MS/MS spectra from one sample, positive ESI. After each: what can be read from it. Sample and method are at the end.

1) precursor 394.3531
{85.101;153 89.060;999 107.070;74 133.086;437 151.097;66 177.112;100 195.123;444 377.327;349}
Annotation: C21H48NO5+; most likely C21H44O5 as [M+NH4]+. No structure assigned. Class: Organooxygen compounds. Retention 668 s.
Annotated peaks: 85.101 C6H13+; 107.070 C4H11O3+; 151.097 C6H15O4+; 195.123 C8H19O5+; 377.327 C21H45O5+ (NH3 lost)
Chance of each structure for C21H44O5 [M+NH4]+: 2-[2-[2-(2-tridecoxyethoxy)ethoxy]ethoxy]ethanol, CCCCCCCCCCCCCOCCOCCOCCOCCO: 0.13; 2-[2-[2-(2-tridecan-7-yloxyethoxy)ethoxy]ethoxy]ethanol, CCCCCCC(CCCCCC)OCCOCCOCCOCCO: 0.06; CCCCCCCCCCCC(C)OCCOCCOCCOCCO (in silico): 0.04; something else: 0.77

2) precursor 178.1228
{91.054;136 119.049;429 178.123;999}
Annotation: Composition C11H16NO+; not identified further. Retention 874 s.
Annotated peaks: 91.054 C7H7+ (C4H9NO lost); 119.049 C8H7O+ (C3H9N lost); 178.123 C11H16NO+ precursor
Chance of each structure for C11H16NO [M]+: trimethyl(phenacyl)azanium, C[N+](C)(C)CC(=O)c1ccccc1: 0.51; something else: 0.49

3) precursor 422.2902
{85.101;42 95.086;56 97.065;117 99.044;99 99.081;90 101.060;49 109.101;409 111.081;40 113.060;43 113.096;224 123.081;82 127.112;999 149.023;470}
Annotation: Best ion formula, uncertain: C24H40NO5+. Retention 662 s.
Annotated peaks: 85.101 C6H13+; 95.086 C7H11+; 97.065 C6H9O+; 99.044 C5H7O2+; 99.081 C6H11O+; 101.060 C5H9O2+; 109.101 C8H13+; 111.081 C7H11O+; 113.060 C6H9O2+; 113.096 C7H13O+; 127.112 C8H15O+; 149.023 C8H5O3+

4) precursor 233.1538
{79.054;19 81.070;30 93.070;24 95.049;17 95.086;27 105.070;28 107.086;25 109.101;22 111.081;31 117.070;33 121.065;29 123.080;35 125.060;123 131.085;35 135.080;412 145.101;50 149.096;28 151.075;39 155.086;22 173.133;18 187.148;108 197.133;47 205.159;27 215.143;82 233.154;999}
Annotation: Composition C15H21O2+; not identified further. Retention 663 s.
Annotated peaks: 79.054 C6H7+; 81.070 C6H9+; 93.070 C7H9+; 95.049 C6H7O+; 95.086 C7H11+; 105.070 C8H9+; 107.086 C8H11+; 109.101 C8H13+; 111.081 C7H11O+; 117.070 C9H9+; 121.065 C8H9O+; 125.060 C7H9O2+; 131.085 C10H11+; 135.080 C9H11O+ (C6H10O lost); 145.101 C11H13+ (C4H8O2 lost); 149.096 C10H13O+ (C5H8O lost); 151.075 C9H11O2+ (C6H10 lost); 155.086 C12H11+ (C3H10O2 lost); 173.133 C13H17+ (C2H4O2 lost); 187.148 C14H19+ (CH2O2 lost); 197.133 C15H17+ (2 H2O lost); 205.159 C14H21O+ (CO lost); 215.143 C15H19O+ (H2O lost); 233.154 C15H21O2+ precursor

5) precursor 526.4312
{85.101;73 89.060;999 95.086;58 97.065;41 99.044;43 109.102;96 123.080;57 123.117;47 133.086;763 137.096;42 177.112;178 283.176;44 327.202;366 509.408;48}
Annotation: C27H60NO8+; most likely C27H56O8 as [M+NH4]+. No structure assigned. Class: Organooxygen compounds. Retention 662 s.
Annotated peaks: 85.101 C6H13+; 95.086 C7H11+; 97.065 C6H9O+; 99.044 C5H7O2+; 109.102 C8H13+; 123.117 C9H15+; 137.096 C9H13O+; 283.176 C12H27O7+; 327.202 C14H31O8+
Chance of each structure for C27H56O8 [M+NH4]+: CCCCCCCCCCCCCOCCOCCOCCOCCOCCOCCOCCO: 0.19; CCCCCCCCCCCC(C)OCCOCCOCCOCCOCCOCCOCCO (in silico): 0.10; something else: 0.71

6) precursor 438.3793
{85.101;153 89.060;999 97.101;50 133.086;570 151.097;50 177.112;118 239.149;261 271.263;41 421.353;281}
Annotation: C23H52NO6+; most likely C23H48O6 as [M+NH4]+. No structure assigned. Class: Organooxygen compounds. Retention 668 s.
Annotated peaks: 85.101 C6H13+; 97.101 C7H13+; 151.097 C6H15O4+; 239.149 C10H23O6+; 421.353 C23H49O6+ (NH3 lost)
Chance of each structure for C23H48O6 [M+NH4]+: 2-[2-[2-[2-(2-tridecoxyethoxy)ethoxy]ethoxy]ethoxy]ethanol, CCCCCCCCCCCCCOCCOCCOCCOCCOCCO: 0.30; something else: 0.70

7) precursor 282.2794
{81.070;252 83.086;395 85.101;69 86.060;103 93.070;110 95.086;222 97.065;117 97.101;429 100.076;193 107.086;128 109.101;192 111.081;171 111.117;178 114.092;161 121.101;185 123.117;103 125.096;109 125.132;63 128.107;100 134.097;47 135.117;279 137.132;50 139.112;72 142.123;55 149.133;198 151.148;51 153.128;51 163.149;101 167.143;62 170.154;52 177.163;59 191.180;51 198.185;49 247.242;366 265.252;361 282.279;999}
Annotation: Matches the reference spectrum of FA 18:1 amide: C18H35NO, ion [M+H]+. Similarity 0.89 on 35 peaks. Retention 674 s.
Annotated peaks: 81.070 C6H9+; 83.086 C6H11+; 85.101 C6H13+; 86.060 C4H8NO+; 93.070 C7H9+; 95.086 C7H11+; 97.065 C6H9O+; 97.101 C7H13+; 100.076 C5H10NO+; 107.086 C8H11+; 109.101 C8H13+; 111.081 C7H11O+; 111.117 C8H15+; 114.092 C6H12NO+; 121.101 C9H13+; 123.117 C9H15+; 125.096 C8H13O+; 125.132 C9H17+; 128.107 C7H14NO+; 135.117 C10H15+; 137.132 C10H17+; 139.112 C9H15O+; 142.123 C8H16NO+; 149.133 C11H17+; 151.148 C11H19+; 153.128 C10H17O+; 167.143 C11H19O+; 170.154 C10H20NO+; 198.185 C12H24NO+ (C6H12 lost); 247.242 C18H31+ (H2O + NH3 lost); 265.252 C18H33O+ (NH3 lost); 282.279 C18H36NO+ precursor

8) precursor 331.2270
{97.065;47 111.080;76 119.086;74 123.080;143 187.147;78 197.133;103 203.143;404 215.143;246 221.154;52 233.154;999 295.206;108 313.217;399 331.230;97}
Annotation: Composition C21H31O3+; not identified further. Retention 673 s.
Annotated peaks: 97.065 C6H9O+; 111.080 C7H11O+; 119.086 C9H11+; 187.147 C14H19+; 197.133 C15H17+; 203.143 C14H19O+; 215.143 C15H19O+; 221.154 C14H21O2+; 233.154 C15H21O2+ (C6H10O lost); 295.206 C21H27O+ (2 H2O lost); 313.217 C21H29O2+ (H2O lost); 331.230 C21H31O3+ precursor

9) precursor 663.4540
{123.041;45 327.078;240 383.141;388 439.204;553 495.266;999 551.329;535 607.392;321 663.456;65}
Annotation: C42H63O4P, seen as [M+H]+. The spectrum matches Tris(2,4-di-tert-butylphenyl)phosphate, CC(C)(C)c1ccc(OP(=O)(Oc2ccc(C(C)(C)C)cc2C(C)(C)C)Oc2ccc(C(C)(C)C)cc2C(C)(C)C)c(C(C)(C)C)c1 (MSI level 2). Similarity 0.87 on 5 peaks. Retention 783 s.
Annotated peaks: 383.141 C22H24O4P+; 439.204 C26H32O4P+; 495.266 C30H40O4P+; 551.329 C34H48O4P+; 607.392 C38H56O4P+ (C4H8 lost); 663.456 C42H64O4P+ precursor

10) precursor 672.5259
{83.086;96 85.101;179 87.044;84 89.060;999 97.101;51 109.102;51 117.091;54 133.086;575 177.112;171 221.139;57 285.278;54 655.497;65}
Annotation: C34H74NO11+; most likely C34H70O11 as [M+NH4]+. No structure assigned. Class: Organooxygen compounds. Retention 678 s.
Annotated peaks: 83.086 C6H11+; 85.101 C6H13+; 87.044 C4H7O2+; 89.060 C4H9O2+; 97.101 C7H13+; 109.102 C8H13+; 117.091 C6H13O2+; 133.086 C6H13O3+; 177.112 C8H17O4+; 221.139 C10H21O5+
Chance of each structure for C34H70O11 [M+NH4]+: CCCCCCCCCCCCCCOCCOCCOCCOCCOCCOCCOCCOCCOCCOCCO: 0.50; something else: 0.50

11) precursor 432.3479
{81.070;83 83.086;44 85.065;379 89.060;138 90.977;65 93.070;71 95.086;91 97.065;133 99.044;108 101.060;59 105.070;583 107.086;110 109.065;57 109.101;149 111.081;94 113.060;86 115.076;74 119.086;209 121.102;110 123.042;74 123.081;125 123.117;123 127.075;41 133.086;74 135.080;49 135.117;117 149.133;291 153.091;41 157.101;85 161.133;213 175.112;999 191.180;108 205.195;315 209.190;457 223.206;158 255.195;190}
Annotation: Composition C27H46NO3+; not identified further. Retention 691 s.
Annotated peaks: 81.070 C6H9+; 83.086 C6H11+; 85.065 C5H9O+; 93.070 C7H9+; 95.086 C7H11+; 97.065 C6H9O+; 99.044 C5H7O2+; 101.060 C5H9O2+; 105.070 C8H9+; 107.086 C8H11+; 109.065 C7H9O+; 109.101 C8H13+; 111.081 C7H11O+; 113.060 C6H9O2+; 115.076 C6H11O2+; 119.086 C9H11+; 121.102 C9H13+; 123.117 C9H15+; 127.075 C7H11O2+; 135.080 C9H11O+; 135.117 C10H15+; 149.133 C11H17+; 153.091 C9H13O2+; 157.101 C12H13+; 161.133 C12H17+; 175.112 C12H15O+; 191.180 C14H23+; 205.195 C15H25+; 209.190 C14H25O+; 223.206 C15H27O+; 255.195 C15H27O3+

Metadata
Organism listed for the study: Coral
MS platform: Q Exactive
Title: Coral Organelles
Keywords: Coral, non-targted metabolomics
